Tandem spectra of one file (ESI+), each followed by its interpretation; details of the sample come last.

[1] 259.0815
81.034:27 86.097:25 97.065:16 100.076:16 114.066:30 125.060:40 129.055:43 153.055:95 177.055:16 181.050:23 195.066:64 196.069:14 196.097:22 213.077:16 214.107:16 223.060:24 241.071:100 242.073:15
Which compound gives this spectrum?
Formula only (level 4): C11H14O7, [M+H]+. RT 1.3 min.
Annotated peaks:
- 241.071: C11H13O6+ (H2O lost)
- 223.060: C11H11O5+ (2 H2O lost)
- 213.077: C10H13O5+ (CH2O2 lost)
- 195.066: C10H11O4+ (CH2O2 + H2O lost)
- 181.050: C9H9O4+ (C2H6O3 lost)
- 177.055: C10H9O3+ (CH6O4 lost)
- 153.055: C8H9O3+
- 129.055: C6H9O3+
- 125.060: C7H9O2+
- 97.065: C6H9O+
- 81.034: C5H5O+

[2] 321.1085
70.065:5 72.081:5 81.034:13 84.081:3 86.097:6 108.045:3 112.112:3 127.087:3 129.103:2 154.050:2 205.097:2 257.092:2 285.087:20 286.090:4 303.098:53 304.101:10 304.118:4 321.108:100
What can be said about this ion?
Likely formula C15H16N2O6 ([M+H]+, ion C15H17N2O6+). Confidence 0.83. RT 1.3 min.
Annotated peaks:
- 321.108: C15H17N2O6+ (precursor)
- 303.098: C15H15N2O5+ (H2O lost)
- 285.087: C15H13N2O4+ (2 H2O lost)
- 257.092: C14H13N2O3+ (CH2O2 + H2O lost)
- 205.097: C11H13N2O2+
- 154.050: C7H8NO3+
- 127.087: C6H11N2O+
- 108.045: C6H6NO+
- 86.097: C5H12N+
- 84.081: C5H10N+
- 81.034: C5H5O+
- 72.081: C4H10N+
- 70.065: C4H8N+

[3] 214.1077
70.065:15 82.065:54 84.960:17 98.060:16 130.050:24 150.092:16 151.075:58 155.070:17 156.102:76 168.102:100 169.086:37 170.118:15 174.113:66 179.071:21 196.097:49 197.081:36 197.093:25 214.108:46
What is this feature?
Composition C10H16NO4+; not identified further. Confidence 0.99. RT 1.4 min.
Annotated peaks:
- 214.108: C10H16NO4+ (precursor)
- 197.081: C10H13O4+ (NH3 lost)
- 196.097: C10H14NO3+ (H2O lost)
- 179.071: C10H11O3+ (H2O + NH3 lost)
- 170.118: C9H16NO2+ (CO2 lost)
- 169.086: C9H13O3+ (CH3NO lost)
- 168.102: C9H14NO2+ (CH2O2 lost)
- 156.102: C8H14NO2+ (C2H2O2 lost)
- 155.070: C8H11O3+ (C2H5NO lost)
- 151.075: C9H11O2+ (CH5NO2 lost)
- 150.092: C9H12NO+ (CH2O2 + H2O lost)
- 130.050: C5H8NO3+ (C5H8O lost)
- 98.060: C5H8NO+
- 82.065: C5H8N+
- 70.065: C4H8N+

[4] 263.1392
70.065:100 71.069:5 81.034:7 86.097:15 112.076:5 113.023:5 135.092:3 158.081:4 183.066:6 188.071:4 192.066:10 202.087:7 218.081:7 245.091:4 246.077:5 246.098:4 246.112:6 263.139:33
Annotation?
Composition C14H19N2O3+; not identified further. Confidence 0.98. RT 1.4 min.
Annotated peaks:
- 263.139: C14H19N2O3+ (precursor)
- 246.112: C14H16NO3+ (NH3 lost)
- 218.081: C12H12NO3+ (C2H7N lost)
- 202.087: C12H12NO2+ (C2H7NO lost)
- 192.066: C10H10NO3+ (C4H9N lost)
- 188.071: C11H10NO2+ (C3H9NO lost)
- 113.023: C5H5O3+
- 112.076: C6H10NO+
- 86.097: C5H12N+
- 81.034: C5H5O+
- 70.065: C4H8N+

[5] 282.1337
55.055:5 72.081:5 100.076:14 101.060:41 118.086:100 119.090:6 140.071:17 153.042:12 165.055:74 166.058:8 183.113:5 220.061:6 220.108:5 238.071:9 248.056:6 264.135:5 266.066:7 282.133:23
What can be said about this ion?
Best ion formula, uncertain: C14H20NO5+. Confidence 0.64. RT 1.3 min.
Annotated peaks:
- 282.133: C14H20NO5+ (precursor)
- 238.071: C11H12NO5+ (C3H8 lost)
- 220.061: C11H10NO4+ (C3H10O lost)
- 165.055: C9H9O3+
- 153.042: C7H7NO3+•
- 140.071: C7H10NO2+
- 118.086: C5H12NO2+
- 101.060: C5H9O2+
- 100.076: C5H10NO+
- 72.081: C4H10N+
- 55.055: C4H7+

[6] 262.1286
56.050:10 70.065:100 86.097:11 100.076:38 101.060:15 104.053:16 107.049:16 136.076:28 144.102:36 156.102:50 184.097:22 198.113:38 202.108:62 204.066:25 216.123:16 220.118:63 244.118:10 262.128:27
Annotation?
Likely formula C11H19NO6 ([M+H]+, ion C11H20NO6+). Class: Carboxylic acids and derivatives. Confidence 0.93. RT 1.5 min.
Annotated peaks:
- 262.128: C11H20NO6+ (precursor)
- 244.118: C11H18NO5+ (H2O lost)
- 220.118: C9H18NO5+ (C2H2O lost)
- 216.123: C10H18NO4+ (CH2O2 lost)
- 202.108: C9H16NO4+ (C2H4O2 lost)
- 198.113: C10H16NO3+ (CH2O2 + H2O lost)
- 184.097: C9H14NO3+ (C2H6O3 lost)
- 156.102: C8H14NO2+
- 144.102: C7H14NO2+
- 136.076: C8H10NO+
- 107.049: C7H7O+
- 101.060: C5H9O2+
- 100.076: C5H10NO+
- 86.097: C5H12N+
- 70.065: C4H8N+
- 56.050: C3H6N+

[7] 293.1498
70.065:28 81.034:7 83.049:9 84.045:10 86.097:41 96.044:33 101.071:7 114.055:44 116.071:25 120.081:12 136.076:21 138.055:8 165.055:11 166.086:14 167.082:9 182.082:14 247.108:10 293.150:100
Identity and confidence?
Best ion formula, uncertain: C15H21N2O4+. Confidence 0.85. RT 1.3 min.
Annotated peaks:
- 293.150: C15H21N2O4+ (precursor)
- 247.108: C13H15N2O3+ (C2H6O lost)
- 182.082: C9H12NO3+
- 167.082: C8H11N2O2+
- 166.086: C9H12NO2+
- 165.055: C9H9O3+
- 138.055: C7H8NO2+
- 136.076: C8H10NO+
- 120.081: C8H10N+
- 116.071: C5H10NO2+
- 114.055: C5H8NO2+
- 101.071: C4H9N2O+
- 96.044: C5H6NO+
- 86.097: C5H12N+
- 84.045: C4H6NO+
- 83.049: C5H7O+
- 81.034: C5H5O+
- 70.065: C4H8N+

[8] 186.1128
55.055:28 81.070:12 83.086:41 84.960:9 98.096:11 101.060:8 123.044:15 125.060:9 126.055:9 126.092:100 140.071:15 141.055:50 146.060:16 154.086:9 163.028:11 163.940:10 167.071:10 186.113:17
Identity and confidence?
Composition C9H16NO3+; not identified further. Confidence 0.92. RT 1.3 min.
Annotated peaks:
- 186.113: C9H16NO3+ (precursor)
- 154.086: C8H12NO2+ (CH4O lost)
- 141.055: C7H9O3+ (C2H7N lost)
- 140.071: C7H10NO2+ (C2H6O lost)
- 126.092: C7H12NO+ (C2H4O2 lost)
- 126.055: C6H8NO2+ (C3H8O lost)
- 125.060: C7H9O2+ (C2H7NO lost)
- 123.044: C7H7O2+ (C2H9NO lost)
- 101.060: C5H9O2+ (C4H7NO lost)
- 98.096: C6H12N+ (C3H4O3 lost)
- 83.086: C6H11+
- 81.070: C6H9+
- 55.055: C4H7+

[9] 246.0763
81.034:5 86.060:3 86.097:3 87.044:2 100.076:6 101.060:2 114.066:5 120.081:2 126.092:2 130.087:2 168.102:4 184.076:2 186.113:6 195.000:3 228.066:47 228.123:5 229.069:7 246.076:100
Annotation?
Best ion formula, uncertain: C13H12NO4+. Confidence 0.61. RT 1.2 min.
Annotated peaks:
- 246.076: C13H12NO4+ (precursor)
- 228.066: C13H10NO3+ (H2O lost)
- 184.076: C12H10NO+ (CH2O3 lost)
- 87.044: C4H7O2+
- 81.034: C5H5O+

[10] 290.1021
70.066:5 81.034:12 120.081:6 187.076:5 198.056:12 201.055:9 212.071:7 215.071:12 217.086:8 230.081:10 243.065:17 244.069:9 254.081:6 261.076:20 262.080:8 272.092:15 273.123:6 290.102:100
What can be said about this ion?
Composition C15H16NO5+; not identified further. Confidence 0.98. RT 1.3 min.
Annotated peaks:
- 290.102: C15H16NO5+ (precursor)
- 272.092: C15H14NO4+ (H2O lost)
- 261.076: C14H13O5+ (CH3N lost)
- 254.081: C15H12NO3+ (2 H2O lost)
- 243.065: C14H11O4+ (CH5NO lost)
- 230.081: C13H12NO3+ (C2H4O2 lost)
- 217.086: C13H13O3+ (C2H3NO2 lost)
- 215.071: C13H11O3+ (C2H5NO2 lost)
- 212.071: C13H10NO2+ (C2H6O3 lost)
- 201.055: C12H9O3+ (C3H7NO2 lost)
- 198.056: C12H8NO2+ (C3H8O3 lost)
- 187.076: C12H11O2+
- 120.081: C8H10N+
- 81.034: C5H5O+
- 70.066: C4H8N+

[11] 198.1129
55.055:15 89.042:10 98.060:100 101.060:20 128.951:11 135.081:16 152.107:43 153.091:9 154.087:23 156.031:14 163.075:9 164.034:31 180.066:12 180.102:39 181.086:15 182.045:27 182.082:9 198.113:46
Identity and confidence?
Composition C10H16NO3+; not identified further. Confidence 0.96. RT 1.4 min.
Annotated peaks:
- 198.113: C10H16NO3+ (precursor)
- 182.082: C9H12NO3+ (CH4 lost)
- 181.086: C10H13O3+ (NH3 lost)
- 180.102: C10H14NO2+ (H2O lost)
- 163.075: C10H11O2+ (H2O + NH3 lost)
- 154.087: C8H12NO2+ (C2H4O lost)
- 153.091: C9H13O2+ (CH3NO lost)
- 152.107: C9H14NO+ (CH2O2 lost)
- 135.081: C9H11O+ (CH5NO2 lost)
- 101.060: C5H9O2+ (C5H7NO lost)
- 98.060: C5H8NO+
- 55.055: C4H7+

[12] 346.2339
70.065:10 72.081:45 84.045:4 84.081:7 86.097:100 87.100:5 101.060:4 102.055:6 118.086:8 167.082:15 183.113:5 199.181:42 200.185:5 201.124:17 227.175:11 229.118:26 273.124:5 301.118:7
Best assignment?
Likely formula C16H31N3O5 ([M+H]+, ion C16H32N3O5+). Class: Polypeptides. Confidence 0.97. RT 1.4 min.
Annotated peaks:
- 229.118: C10H17N2O4+
- 227.175: C12H23N2O2+
- 201.124: C9H17N2O3+
- 199.181: C11H23N2O+
- 183.113: C9H15N2O2+
- 167.082: C8H11N2O2+
- 118.086: C5H12NO2+
- 102.055: C4H8NO2+
- 86.097: C5H12N+
- 84.081: C5H10N+
- 72.081: C4H10N+
- 70.065: C4H8N+

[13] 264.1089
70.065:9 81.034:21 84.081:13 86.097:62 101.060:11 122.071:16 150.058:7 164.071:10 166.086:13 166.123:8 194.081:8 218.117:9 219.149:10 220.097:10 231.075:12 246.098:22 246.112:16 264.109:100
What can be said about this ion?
Formula C11H13N5O3 ([M+H]+), rings plus double bonds: 8. No structure assigned. RT 1.3 min.
Annotated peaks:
- 264.109: C11H14N5O3+ (precursor)
- 246.098: C11H12N5O2+ (H2O lost)
- 231.075: C10H9N5O2+•
- 220.097: C10H12N4O2+•
- 166.086: C9H12NO2+ (C2H2N4O lost)
- 164.071: C9H10NO2+
- 122.071: C6H8N3+
- 101.060: C5H9O2+
- 84.081: C5H10N+
- 81.034: C5H5O+
- 70.065: C4H8N+

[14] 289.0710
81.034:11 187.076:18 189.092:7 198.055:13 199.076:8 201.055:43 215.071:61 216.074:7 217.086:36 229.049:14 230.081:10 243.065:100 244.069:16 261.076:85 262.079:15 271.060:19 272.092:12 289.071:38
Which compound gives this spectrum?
Likely formula C15H12O6 ([M+H]+, ion C15H13O6+). Confidence 0.85. RT 1.3 min.
Annotated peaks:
- 289.071: C15H13O6+ (precursor)
- 271.060: C15H11O5+ (H2O lost)
- 261.076: C14H13O5+ (CO lost)
- 243.065: C14H11O4+ (CH2O2 lost)
- 229.049: C13H9O4+ (C2H4O2 lost)
- 217.086: C13H13O3+ (C2O3 lost)
- 215.071: C13H11O3+ (C2H2O3 lost)
- 201.055: C12H9O3+ (C3H4O3 lost)
- 199.076: C13H11O2+ (C2H2O4 lost)
- 189.092: C12H13O2+ (C3O4 lost)
- 187.076: C12H11O2+
- 81.034: C5H5O+

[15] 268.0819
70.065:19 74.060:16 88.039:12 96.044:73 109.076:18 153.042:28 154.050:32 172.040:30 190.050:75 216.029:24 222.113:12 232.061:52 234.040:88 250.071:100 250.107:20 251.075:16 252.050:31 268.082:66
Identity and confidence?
Likely formula C12H13NO6 ([M+H]+, ion C12H14NO6+). Confidence 0.93. RT 1.5 min.
Chance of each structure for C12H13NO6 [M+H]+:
- O=C(O)c1cccc2c1NC1OCC(O)CC1(O)O2, p=0.06
- 5-(4-carboxybutanoylamino)-2-hydroxybenzoic acid, O=C(O)CCCC(=O)Nc1ccc(O)c(C(=O)O)c1, p=0.04
- other, p=0.90
Annotated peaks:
- 268.082: C12H14NO6+ (precursor)
- 252.050: C11H10NO6+ (CH4 lost)
- 250.071: C12H12NO5+ (H2O lost)
- 234.040: C11H8NO5+ (CH6O lost)
- 232.061: C12H10NO4+ (2 H2O lost)
- 216.029: C11H6NO4+ (CH8O2 lost)
- 190.050: C10H8NO3+ (C2H6O3 lost)
- 172.040: C10H6NO2+ (C2H8O4 lost)
- 154.050: C7H8NO3+
- 153.042: C7H7NO3+•
- 96.044: C5H6NO+
- 88.039: C3H6NO2+
- 74.060: C3H8NO+
- 70.065: C4H8N+

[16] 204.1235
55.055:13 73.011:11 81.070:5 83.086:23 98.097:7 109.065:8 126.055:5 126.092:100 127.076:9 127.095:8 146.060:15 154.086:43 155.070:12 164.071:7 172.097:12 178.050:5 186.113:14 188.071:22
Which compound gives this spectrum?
Composition C9H18NO4+; not identified further. Confidence 0.97. RT 1.3 min.
Annotated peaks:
- 186.113: C9H16NO3+ (H2O lost)
- 172.097: C8H14NO3+ (CH4O lost)
- 155.070: C8H11O3+ (CH7NO lost)
- 154.086: C8H12NO2+ (CH6O2 lost)
- 127.076: C7H11O2+ (C2H7NO2 lost)
- 126.092: C7H12NO+ (C2H6O3 lost)
- 126.055: C6H8NO2+ (C3H10O2 lost)
- 109.065: C7H9O+ (C2H9NO3 lost)
- 98.097: C6H12N+
- 83.086: C6H11+
- 81.070: C6H9+
- 55.055: C4H7+

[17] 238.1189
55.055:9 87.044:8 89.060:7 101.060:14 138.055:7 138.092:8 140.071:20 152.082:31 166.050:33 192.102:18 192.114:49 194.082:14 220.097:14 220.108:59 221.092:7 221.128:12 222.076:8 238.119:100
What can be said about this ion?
Composition C11H16N3O3+; not identified further. Confidence 0.97. RT 1.4 min.
Annotated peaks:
- 238.119: C11H16N3O3+ (precursor)
- 221.092: C11H13N2O3+ (NH3 lost)
- 220.108: C11H14N3O2+ (H2O lost)
- 194.082: C10H12NO3+ (CH4N2 lost)
- 192.114: C10H14N3O+ (CH2O2 lost)
- 166.050: C8H8NO3+ (C3H8N2 lost)
- 152.082: C7H10N3O+ (C4H6O2 lost)
- 140.071: C7H10NO2+ (C4H6N2O lost)
- 138.092: C8H12NO+
- 138.055: C7H8NO2+
- 101.060: C5H9O2+
- 87.044: C4H7O2+
- 55.055: C4H7+

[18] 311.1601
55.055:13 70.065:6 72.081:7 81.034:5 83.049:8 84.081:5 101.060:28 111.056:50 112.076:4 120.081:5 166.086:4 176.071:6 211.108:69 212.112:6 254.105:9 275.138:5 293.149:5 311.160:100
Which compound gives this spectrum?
Best ion formula, uncertain: C15H23N2O5+. This ion alone may not settle the call. Confidence 0.73. RT 1.3 min.
Annotated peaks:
- 311.160: C15H23N2O5+ (precursor)
- 211.108: C10H15N2O3+
- 176.071: C10H10NO2+
- 166.086: C9H12NO2+
- 120.081: C8H10N+
- 112.076: C6H10NO+
- 111.056: C5H7N2O+
- 101.060: C5H9O2+
- 84.081: C5H10N+
- 83.049: C5H7O+
- 81.034: C5H5O+
- 72.081: C4H10N+
- 70.065: C4H8N+
- 55.055: C4H7+

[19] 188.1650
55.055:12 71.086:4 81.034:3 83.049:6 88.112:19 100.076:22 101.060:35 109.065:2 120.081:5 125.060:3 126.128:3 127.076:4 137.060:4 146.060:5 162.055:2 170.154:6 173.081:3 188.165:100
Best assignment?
Likely formula C10H21NO2 ([M+H]+, ion C10H22NO2+). Confidence 0.96. RT 1.4 min.
Chance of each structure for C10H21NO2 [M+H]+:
- 5-(3-methylbutylamino)pentanoic acid, CC(C)CCNCCCCC(=O)O, p=0.06
- 5-(pentylamino)pentanoic acid, CCCCCNCCCCC(=O)O, p=0.04
- other, p=0.90
Annotated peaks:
- 188.165: C10H22NO2+ (precursor)
- 170.154: C10H20NO+ (H2O lost)
- 126.128: C8H16N+ (C2H6O2 lost)
- 101.060: C5H9O2+ (C5H13N lost)
- 100.076: C5H10NO+ (C5H12O lost)
- 88.112: C5H14N+
- 83.049: C5H7O+
- 81.034: C5H5O+
- 71.086: C5H11+
- 55.055: C4H7+

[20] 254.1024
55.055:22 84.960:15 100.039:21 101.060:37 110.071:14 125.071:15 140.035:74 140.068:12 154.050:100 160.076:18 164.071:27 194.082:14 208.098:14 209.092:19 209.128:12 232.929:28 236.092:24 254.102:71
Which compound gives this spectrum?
Likely formula C12H15NO5 ([M+H]+, ion C12H16NO5+). Confidence 0.79. RT 1.3 min.
Annotated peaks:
- 254.102: C12H16NO5+ (precursor)
- 236.092: C12H14NO4+ (H2O lost)
- 208.098: C11H14NO3+ (CH2O2 lost)
- 194.082: C10H12NO3+ (C2H4O2 lost)
- 164.071: C9H10NO2+ (C3H6O3 lost)
- 160.076: C10H10NO+ (C2H6O4 lost)
- 154.050: C7H8NO3+
- 140.035: C6H6NO3+
- 101.060: C5H9O2+
- 100.039: C4H6NO2+
- 55.055: C4H7+

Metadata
Species: Homo sapiens
Acquired on: Q Exactive
Preparation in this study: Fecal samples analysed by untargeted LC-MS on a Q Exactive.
Clinical group: inflammatory bowel disease
Material: feces
Dataset: IBD Stool Samples Metabolomics
Repository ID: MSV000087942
